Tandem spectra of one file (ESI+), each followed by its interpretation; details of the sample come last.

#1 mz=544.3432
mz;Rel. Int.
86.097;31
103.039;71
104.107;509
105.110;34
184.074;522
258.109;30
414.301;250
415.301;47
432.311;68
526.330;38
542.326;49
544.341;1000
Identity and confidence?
Fragments are those of a lysophosphatidylcholine. Mass fits LPC 20:4, C28H50NO7P, as [M+H]+. RT 347 s. Collision energy 20.
Peak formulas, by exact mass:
  86.097: C5H12N+
  103.039: C4H7O3+
  104.107: C5H14NO+
  184.074: C5H15NO4P+
  258.109: C8H21NO6P+
  432.311: C26H42NO4+
  526.330: C28H49NO6P+
  544.341: C28H51NO7P+ precursor

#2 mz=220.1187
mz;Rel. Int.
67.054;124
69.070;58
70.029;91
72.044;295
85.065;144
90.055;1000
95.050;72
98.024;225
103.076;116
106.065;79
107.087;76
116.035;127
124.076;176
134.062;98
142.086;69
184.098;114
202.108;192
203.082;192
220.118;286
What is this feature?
C9H17NO5, seen as [M+H]+. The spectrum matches pantothenic acid, CC(C)(CO)C(O)C(=O)NCCC(=O)O (MSI level 2). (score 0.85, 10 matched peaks). RT 359 s. Collision energy 20.
Peak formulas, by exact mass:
  72.044: C3H6NO+
  85.065: C5H9O+
  90.055: C3H8NO2+
  95.050: C6H7O+
  98.024: C4H4NO2+
  116.035: C4H6NO3+ (*C(=O)NCCC(=O)O)
  124.076: C7H10NO+
  142.086: C7H12NO2+
  184.098: C9H14NO3+
  202.108: C9H16NO4+
  220.118: C9H18NO5+ precursor

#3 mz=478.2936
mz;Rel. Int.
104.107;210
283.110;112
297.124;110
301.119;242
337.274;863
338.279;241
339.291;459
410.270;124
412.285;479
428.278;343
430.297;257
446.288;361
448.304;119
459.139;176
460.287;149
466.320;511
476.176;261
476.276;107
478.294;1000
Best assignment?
[M+H]+ of LPE 18:2, C23H44NO7P (rule-based lipid annotation). The chain is known only by its carbons and double bonds. RT 343 s. Collision energy 20.
Peak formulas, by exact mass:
  337.274: C21H37O3+
  339.291: C21H39O3+
  410.270: C19H41NO6P+
  412.285: C19H43NO6P+
  428.278: C19H43NO7P+
  460.287: C23H43NO6P+
  478.294: C23H45NO7P+ precursor

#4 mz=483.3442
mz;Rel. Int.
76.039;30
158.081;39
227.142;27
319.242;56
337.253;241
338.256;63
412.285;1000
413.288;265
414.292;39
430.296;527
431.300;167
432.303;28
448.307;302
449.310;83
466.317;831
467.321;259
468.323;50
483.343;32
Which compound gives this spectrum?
Ion formula C26H47N2O6+; adduct and structure open. RT 341 s. Collision energy 20.
Peak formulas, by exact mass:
  319.242: C24H31+
  412.285: C26H38NO3+
  430.296: C26H40NO4+
  448.307: C26H42NO5+
  466.317: C26H44NO6+
  483.343: C26H47N2O6+ precursor

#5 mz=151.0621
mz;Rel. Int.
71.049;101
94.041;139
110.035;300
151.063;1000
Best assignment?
Ion formula C6H7N4O+; adduct and structure open. RT 351 s. Collision energy 20.
Peak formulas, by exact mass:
  94.041: C4H4N3+
  110.035: C4H4N3O+
  151.063: C6H7N4O+ precursor

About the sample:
Organism: Homo sapiens
MS platform: Bruker Impact II QqTOF
Study design: Serum metabolomics of adults with NAFLD-related cirrhosis, grouped as compensated or decompensated at baseline. The study asks whether serum metabolic signatures support gut microbial signatures of hepatic decompensation.
Clinical group: decompensated NAFLD-related cirrhosis
Material: serum
Method: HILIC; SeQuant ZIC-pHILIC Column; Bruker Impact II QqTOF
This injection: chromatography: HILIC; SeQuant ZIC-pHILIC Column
Study: Cirrhosis-related metabolomics study
